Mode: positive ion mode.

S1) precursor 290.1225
Large (over 25%) | 91.0543 [C7H7+ (loss of C5H13NO7)]	100.0394 [C4H6NO2+ (loss of C8H14O5)]	154.0863 [C8H12NO2+ (loss of C4H8O5)]	272.1127 [C12H18NO6+ (loss of H2O)]
Small (up to 25%) | 60.0449 [C2H6NO+]	70.0655 [C4H8N+]	72.0811 [C4H10N+]	81.0701 [C6H9+]	84.0809 [C5H10N+]	86.0967 [C5H12N+]	94.0653 [C6H8N+ (loss of C6H12O7)]	95.0494 [C6H7O+ (loss of C6H13NO6)]	97.0285 [C5H5O2+ (loss of C7H15NO5)]	101.0234 [C4H5O3+ (loss of C8H15NO4)]	108.0809 [C7H10N+ (loss of C5H10O7)]	109.0647 [C7H9O+ (loss of C5H11NO6)]	118.0498 [C4H8NO3+ (loss of C8H12O4)]	119.0491 [C8H7O+ (loss of C4H13NO6)]	126.0548 [C6H8NO2+ (loss of C6H12O5)]	128.0706 [C6H10NO2+ (loss of C6H10O5)]	130.0865 [C6H12NO2+ (loss of C6H8O5)]	136.0761 [C8H10NO+ (loss of C4H10O6)]	137.0598 [C8H9O2+ (loss of C4H11NO5)]	138.0550 [C7H8NO2+ (loss of C5H12O5)]	172.0974 [C8H14NO3+ (loss of C4H6O4)]	174.0388 [C6H8NO5+ (loss of C6H12O2)]	187.1445	273.1176
Likely formula C12H19NO7 ([M+H]+, ion C12H20NO7+). (p = 0.98). tR 29 s.

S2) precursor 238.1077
Large (over 25%) | 192.1021 [C11H14NO2+ (loss of CH2O2)]	220.0971 [C12H14NO3+ (loss of H2O)]	238.1074 [C12H16NO4+ (precursor)]
Small (up to 25%) | 55.0548	70.0655 [C4H8N+ (loss of C8H8O4)]	72.0812 [C4H10N+ (loss of C8H6O4)]	84.0447	84.0808 [C5H10N+ (loss of C7H6O4)]	86.0967 [C5H12N+ (loss of C7H4O4)]	101.0596 [C5H9O2+ (loss of C7H7NO2)]	111.0443	120.0807 [C8H10N+ (loss of C4H6O4)]	123.0917	130.0863	135.0918	136.0757 [C8H10NO+ (loss of C4H6O3)]	138.0914 [C8H12NO+ (loss of C4H4O3)]	167.1182	174.9913	192.0877	195.1129	221.0999
Likely formula C12H15NO4 ([M+H]+, ion C12H16NO4+). (p = 0.82). tR 30 s.

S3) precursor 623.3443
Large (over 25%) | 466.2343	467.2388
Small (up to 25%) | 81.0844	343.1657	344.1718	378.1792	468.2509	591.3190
Not annotated. tR 224 s.

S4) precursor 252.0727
Large (over 25%) | 136.0619 [C5H6N5+ (loss of C4H4O4)]	162.0778 [C7H8N5+ (loss of C2H2O4)]	252.0724 [C9H10N5O4+ (precursor)]
Small (up to 25%) | 55.0549	70.0655	83.0495	84.0812	86.0965	99.0439	101.0601	117.0546	146.0609	188.0567 [C8H6N5O+ (loss of CH2O2 + H2O)]	192.0519 [C7H6N5O2+ (loss of C2H4O2)]	193.0979	206.0674	233.1282	234.0608	234.1120
Likely formula C9H9N5O4 ([M+H]+, ion C9H10N5O4+). (p = 0.97). tR 34 s.
Structure candidates for C9H9N5O4 [M+H]+, most likely first: 0.43 2-(6-aminopurin-9-yl)butanedioic acid, Nc1ncnc2c1ncn2C(CC(=O)O)C(=O)O; 0.33 2-(9H-purin-6-ylamino)butanedioic acid, O=C(O)CC(Nc1ncnc2[nH]cnc12)C(=O)O; 0.24 not listed

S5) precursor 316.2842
Large (over 25%) | 316.2846 [C18H38NO3+ (precursor)]
Small (up to 25%) | 58.0658 [C3H8N+]	69.0702 [C5H9+]	77.0059	83.0858 [C6H11+]	94.0321	95.0856 [C7H11+]	104.0706 [C4H10NO2+]	107.0854 [C8H11+]	109.1011 [C8H13+]	121.1019 [C9H13+ (loss of C9H25NO3)]	123.1167 [C9H15+ (loss of C9H23NO3)]	145.1012 [C11H13+ (loss of C7H25NO3)]	151.0378	159.1171 [C12H15+ (loss of C6H23NO3)]	173.2215	175.1111	197.1298	215.1446	257.1285	257.9072	271.2058	289.1549	299.1999	312.2059
Ion formula C18H38NO3+; adduct and structure open. (p = 0.94). tR 258 s.

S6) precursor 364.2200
Large (over 25%) | 72.0811 [C4H10N+]	122.0273	171.1495 [C9H19N2O+ (loss of C8H12NNaO3)]	199.1440 [C10H19N2O2+ (loss of C7H12NNaO2)]
Small (up to 25%) | 86.0966 [C5H12N+]	133.1020 [C10H13+]	166.0874	202.0174	244.0947	265.9800	282.1195
[M+Na]+ of C17H31N3O4: diprotin A, CCC(C)C(N)C(=O)N1CCCC1C(=O)NC(C(=O)O)C(C)CC, or an isomer much like it. Class: Carboxylic acids and derivatives. Another ion of the same compound would help confirm this. (p = 0.91). tR 168 s.

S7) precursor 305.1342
Large (over 25%) | 84.0809 [C5H10N+]	148.0969 [C6H14NO3+ (loss of C6H7NO4)]
Small (up to 25%) | 70.0291 [C3H4NO+]	70.0655 [C4H8N+]	72.0811 [C4H10N+]	84.0444	85.0649 [C5H9O+]	86.0967 [C5H12N+]	88.0396 [C3H6NO2+]	101.0598	102.0915 [C5H12NO+]	110.0715	112.0760	128.0711	129.1028 [C6H13N2O+ (loss of C6H8O6)]	130.0862 [C6H12NO2+ (loss of C6H9NO5)]	147.1132	158.0450 [C6H8NO4+ (loss of C6H13NO3)]	175.1189	199.1080 [C9H15N2O3+ (loss of C3H6O4)]	217.1184 [C9H17N2O4+ (loss of C3H4O3)]	241.1188 [C11H17N2O4+ (loss of CH2O2 + H2O)]	263.1233 [C10H19N2O6+ (loss of C2H2O)]	305.1373 [C12H21N2O7+ (precursor)]
Likely formula C12H20N2O7 ([M+H]+, ion C12H21N2O7+). (p = 0.97). tR 26 s.

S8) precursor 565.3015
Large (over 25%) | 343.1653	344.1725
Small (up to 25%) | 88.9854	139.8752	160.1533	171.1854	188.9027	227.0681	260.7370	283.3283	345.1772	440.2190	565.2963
Not annotated. tR 210 s.

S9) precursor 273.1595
Large (over 25%) | 148.0757 [C9H10NO+ (loss of C7H11NO)]
Small (up to 25%) | 83.0491	91.0542	93.0693	95.0857	107.0844	111.0440	145.1012 [C11H13+ (loss of C5H8N2O2)]	147.0802	149.0818	157.1012	171.1164	173.1313	227.1434	227.1793	273.1577 [C16H21N2O2+ (precursor)]
Level 4: C16H21N2O2+. tR 211 s.

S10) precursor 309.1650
Large (over 25%) | 84.0809 [C5H10N+]	128.0706 [C6H10NO2+ (loss of C6H15NO5)]	130.0864 [C6H12NO2+ (loss of C6H13NO5)]	225.1236 [C11H17N2O3+ (loss of CH8O4)]	273.1446 [C12H21N2O5+ (loss of 2 H2O)]	309.1663 [C12H25N2O7+ (precursor)]
Small (up to 25%) | 70.0654	72.0811	81.0337 [C5H5O+]	82.0653 [C5H8N+]	85.0289 [C4H5O2+]	96.0446 [C5H6NO+]	98.0965 [C6H12N+]	110.0601 [C6H8NO+ (loss of C6H17NO6)]	111.0444 [C6H7O2+ (loss of C6H18N2O5)]	112.1121	129.1387	147.1134 [C6H15N2O2+ (loss of C6H10O5)]	156.0364	164.1073 [C10H14NO+ (loss of C2H11NO6)]	185.1296	191.0396	192.0469	216.1241	234.1333	255.1352 [C12H19N2O4+ (loss of 3 H2O)]	263.0607	291.1552 [C12H23N2O6+ (loss of H2O)]
Level 3: C12H24N2O7 | [M+H]+ | fructosyl-lysine or isomer | NC(CCCCNCC(=O)C(O)C(O)C(O)CO)C(=O)O. Belongs to Organic acids and derivatives / Carboxylic acids and derivatives. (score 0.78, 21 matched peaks). tR 15 s.

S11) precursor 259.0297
Large (over 25%) | 131.0190	177.0246 [C6H10ClN2S+ (loss of C4H2O2)]	213.0245 [C9H10ClN2S+ (loss of CH2O2)]	241.0195 [C10H10ClN2OS+ (loss of H2O)]	259.0299 [C10H12ClN2O2S+ (precursor)]
Small (up to 25%) | 70.0655 [C4H8N+ (loss of C6H4ClNO2S)]	72.0811 [C4H10N+ (loss of C6H2ClNO2S)]	84.0445 [C4H6NO+ (loss of C6H6ClNOS)]	84.0809 [C5H10N+ (loss of C5H2ClNO2S)]	86.0965	104.1071	113.0082	129.1024	130.0863	133.0347	142.0324 [C6H8NOS+ (loss of C4H4ClNO)]	146.0270 [C5H8NO2S+ (loss of C5H4ClN)]	146.0925	149.0298 [C8H7NS+•]	151.0455	159.0140 [C9H5NS+•]	178.0259	195.0349	214.0265	215.0403 [C9H12ClN2S+ (loss of CO2)]	231.0351 [C9H12ClN2OS+ (loss of CO)]	233.0500	242.0217
Level 4: C10H12ClN2O2S+. tR 21 s.

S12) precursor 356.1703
Large (over 25%) | 153.0912 [C9H13O2+]	293.1382 [C16H21O5+ (loss of CH5NO2)]
Small (up to 25%) | 77.9712	79.0546 [C6H7+]	81.0701 [C6H9+]	91.9127	95.0859 [C7H11+]	107.0856 [C8H11+]	135.0806 [C9H11O+]	149.0972	222.9954	229.1597 [C16H21O+ (loss of CH5NO6)]	238.1801 [C14H24NO2+ (loss of C3H2O5)]	275.1642	308.1899	331.3947	339.1437 [C17H23O7+ (loss of NH3)]
Ion formula C17H26NO7+; adduct and structure open. (p = 0.99). tR 216 s.

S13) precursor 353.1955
Large (over 25%) | 107.0855 [C8H11+]	167.1069 [C10H15O2+ (loss of C9H14O4)]
Small (up to 25%) | 81.0703 [C6H9+]	93.0703 [C7H9+]	95.0859 [C7H11+]	105.0703 [C8H9+]	119.0854 [C9H11+]	121.1020 [C9H13+]	123.0801 [C8H11O+]	131.0861 [C10H11+]	141.0908 [C8H13O2+]	149.0962 [C10H13O+]	157.1015 [C12H13+ (loss of C7H16O6)]	159.1169 [C12H15+ (loss of C7H14O6)]	171.1172 [C13H15+ (loss of C6H14O6)]	185.1333 [C14H17+ (loss of C5H12O6)]	197.1331	211.1479 [C16H19+ (loss of C3H10O6)]	225.1637 [C17H21+ (loss of C2H8O6)]	239.1807	252.1866	261.1867	289.1803 [C18H25O3+ (loss of CH2O2 + H2O)]	291.1948 [C18H27O3+ (loss of CH2O3)]	307.1911 [C18H27O4+ (loss of CH2O2)]	335.1844 [C19H27O5+ (loss of H2O)]	335.2372	353.1987 [C19H29O6+ (precursor)]
Likely formula C19H28O6 ([M+H]+, ion C19H29O6+). (p = 0.72). tR 225 s.

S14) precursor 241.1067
Large (over 25%) | 181.0860 [C10H13O3+ (loss of C2H4O2)]
Small (up to 25%) | 55.0546 [C4H7+ (loss of C8H10O5)]	96.9940	135.0806 [C9H11O+ (loss of C3H6O4)]	166.0016	181.0457	185.1321
Ion formula C12H17O5+; adduct and structure open. (p = 0.99). tR 227 s.

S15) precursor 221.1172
Large (over 25%) | 119.0857 [C9H11+ (loss of C4H6O3)]	133.1012 [C10H13+ (loss of C3H4O3)]	161.0962 [C11H13O+ (loss of C2H4O2)]	161.1330	175.1121 [C12H15O+ (loss of CH2O2)]	221.1175 [C13H17O3+ (precursor)]
Small (up to 25%) | 55.0184 [C3H3O+ (loss of C10H14O2)]	67.0547 [C5H7+ (loss of C8H10O3)]	79.0545 [C6H7+ (loss of C7H10O3)]	81.0701 [C6H9+ (loss of C7H8O3)]	90.9768	91.0543 [C7H7+ (loss of C6H10O3)]	93.0702 [C7H9+ (loss of C6H8O3)]	105.0698 [C8H9+ (loss of C5H8O3)]	107.0855 [C8H11+ (loss of C5H6O3)]	109.0650 [C7H9O+ (loss of C6H8O2)]	123.0806 [C8H11O+ (loss of C5H6O2)]	129.0694 [C10H9+ (loss of C3H8O3)]	143.0857 [C11H11+ (loss of C2H6O3)]	147.0801 [C10H11O+ (loss of C3H6O2)]	147.1166 [C11H15+ (loss of C2H2O3)]	157.1013 [C12H13+ (loss of CH2O2 + H2O)]	175.1478	185.0961 [C13H13O+ (loss of 2 H2O)]	185.1326	193.1591	203.1067 [C13H15O2+ (loss of H2O)]	203.1437
Likely formula C13H16O3 ([M+H]+, ion C13H17O3+). (p = 0.73). tR 202 s.

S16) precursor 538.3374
Large (over 25%) | 130.0498 [C5H8NO3+]	148.0605 [C5H10NO4+]
Small (up to 25%) | 84.0445 [C4H6NO+]	91.0310	93.0701 [C7H9+]	101.1056	102.0549 [C4H8NO2+]	148.0039	337.2524	354.0430	469.8347	484.3059 [C29H42NO5+ (loss of 3 H2O)]	510.0406
Likely formula C29H47NO8 ([M+H]+, ion C29H48NO8+). Class: Steroids and steroid derivatives. (p = 0.91). tR 241 s.

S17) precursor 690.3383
Large (over 25%) | 70.0654 [C4H8N+]	213.1234 [C10H17N2O3+]
Small (up to 25%) | 86.0965 [C5H12N+]	104.0534	116.0710 [C5H10NO2+]	214.1257	245.0954
Ion formula C30H52N5O11S+; adduct and structure open. (p = 0.91). tR 202 s.

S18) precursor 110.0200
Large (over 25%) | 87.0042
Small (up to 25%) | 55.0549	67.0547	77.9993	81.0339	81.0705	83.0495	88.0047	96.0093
No confident match or formula. tR 146 s.

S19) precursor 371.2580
Large (over 25%) | 95.0855 [C7H11+]	145.1013 [C11H13+]	157.1011 [C12H13+]	211.1482 [C16H19+ (loss of C8H16O3)]	253.1934	270.1975	335.2378 [C24H31O+ (loss of 2 H2O)]	353.2467 [C24H33O2+ (loss of H2O)]
Small (up to 25%) | 81.0700 [C6H9+]	93.0699 [C7H9+]	101.0598 [C5H9O2+]	107.0859 [C8H11+]	109.1012 [C8H13+]	119.0854 [C9H11+]	121.1013 [C9H13+]	131.0854 [C10H11+]	133.1009 [C10H13+]	135.1174 [C10H15+]	147.1163 [C11H15+]	159.1172 [C12H15+]	169.1012 [C13H13+]	171.1164 [C13H15+]	185.1327 [C14H17+ (loss of C10H18O3)]	197.1329 [C15H17+ (loss of C9H18O3)]	209.1325 [C16H17+ (loss of C8H18O3)]	227.1419	252.1877 [C19H24+•]	271.1716
Level 3: related to the [M+H-2H2O]+ ion of cholic acid, CC(CCC(=O)O)C1CCC2C3C(O)CC4CC(O)CCC4(C)C3CC(O)C12C, with -H2 (-2.0157 Da). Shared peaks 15, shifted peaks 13. That gives C24H35O3+. Treat the relationship as a lead only. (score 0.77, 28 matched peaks). tR 208 s.

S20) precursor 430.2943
Large (over 25%) | 76.0396 [C2H6NO2+]	147.1171 [C11H15+]	159.1172 [C12H15+]	161.1324 [C12H17+]	337.2533 [C24H33O+ (loss of C2H7NO3)]	412.2836 [C26H38NO3+ (loss of H2O)]	430.2944 [C26H40NO4+ (precursor)]
Small (up to 25%) | 81.0701 [C6H9+]	85.0652 [C5H9O+]	93.0702 [C7H9+]	95.0857 [C7H11+]	107.0859 [C8H11+]	109.1012 [C8H13+]	119.0854 [C9H11+]	121.1010 [C9H13+]	145.1018 [C11H13+]	157.1015 [C12H13+]	175.1111 [C12H15O+]	185.1314	187.1485 [C14H19+]	189.1276 [C13H17O+]	191.1429 [C13H19O+]	199.1491 [C15H19+]	211.1474 [C16H19+]	213.1649 [C16H21+]	319.2415 [C24H31+ (loss of C2H9NO4)]	355.2635 [C24H35O2+ (loss of C2H5NO2)]	400.2869
Ion formula C26H40NO4+; adduct and structure open. Class: Steroids and steroid derivatives. (p = 1.00). tR 242 s.

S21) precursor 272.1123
Large (over 25%) | 91.0544 [C7H7+ (loss of C5H11NO6)]	100.0393 [C4H6NO2+ (loss of C8H12O4)]	154.0864 [C8H12NO2+ (loss of C4H6O4)]	272.1118 [C12H18NO6+ (precursor)]
Small (up to 25%) | 60.0448 [C2H6NO+]	70.0655 [C4H8N+]	81.0334 [C5H5O+ (loss of C7H13NO5)]	81.0701 [C6H9+ (loss of C6H9NO6)]	83.0492 [C5H7O+ (loss of C7H11NO5)]	84.0807 [C5H10N+ (loss of C7H8O6)]	85.0283 [C4H5O2+ (loss of C8H13NO4)]	86.0961 [C5H12N+ (loss of C7H6O6)]	94.0648 [C6H8N+ (loss of C6H10O6)]	95.0488 [C6H7O+ (loss of C6H11NO5)]	99.0438 [C5H7O2+ (loss of C7H11NO4)]	101.0232 [C4H5O3+ (loss of C8H13NO3)]	109.0283 [C6H5O2+ (loss of C6H13NO4)]	109.0649 [C7H9O+ (loss of C5H9NO5)]	111.0441 [C6H7O2+ (loss of C6H11NO4)]	119.0488 [C8H7O+ (loss of C4H11NO5)]	127.0391 [C6H7O3+ (loss of C6H11NO3)]	136.0756 [C8H10NO+ (loss of C4H8O5)]	137.0602 [C8H9O2+ (loss of C4H9NO4)]	142.0500 [C6H8NO3+ (loss of C6H10O3)]	142.0867 [C7H12NO2+ (loss of C5H6O4)]	166.0863 [C9H12NO2+ (loss of C3H6O4)]	172.0961 [C8H14NO3+ (loss of C4H4O3)]	254.1080
Ion formula probably C12H18NO6+. (p = 0.53). tR 27 s.

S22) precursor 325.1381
Large (over 25%) | 212.0531 [C7H11NNaO5+ (loss of C6H11NO)]	325.1364 [C13H22N2NaO6+ (precursor)]
Small (up to 25%) | 83.9622	84.0813 [C5H10N+]	85.0284	86.0966	133.0487 [C5H9O4+ (loss of C8H13N2NaO2)]	192.0590	194.0423 [C7H9NNaO4+ (loss of C6H13NO2)]	226.9418
Likely formula C13H22N2O6 ([M+Na]+, ion C13H22N2NaO6+). Class: Carboxylic acids and derivatives. (p = 0.97). tR 140 s.

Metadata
Species: Rattus norvegicus
Mass spectrometer: Q Exactive
Preparation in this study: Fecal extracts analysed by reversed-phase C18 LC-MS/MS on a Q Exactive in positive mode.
Material: feces
Treatment: prebiotic diet
Study: ONR Primary - Rat - fecal
Tags: ONR, Stool, metabolomics, sleep, GNPS
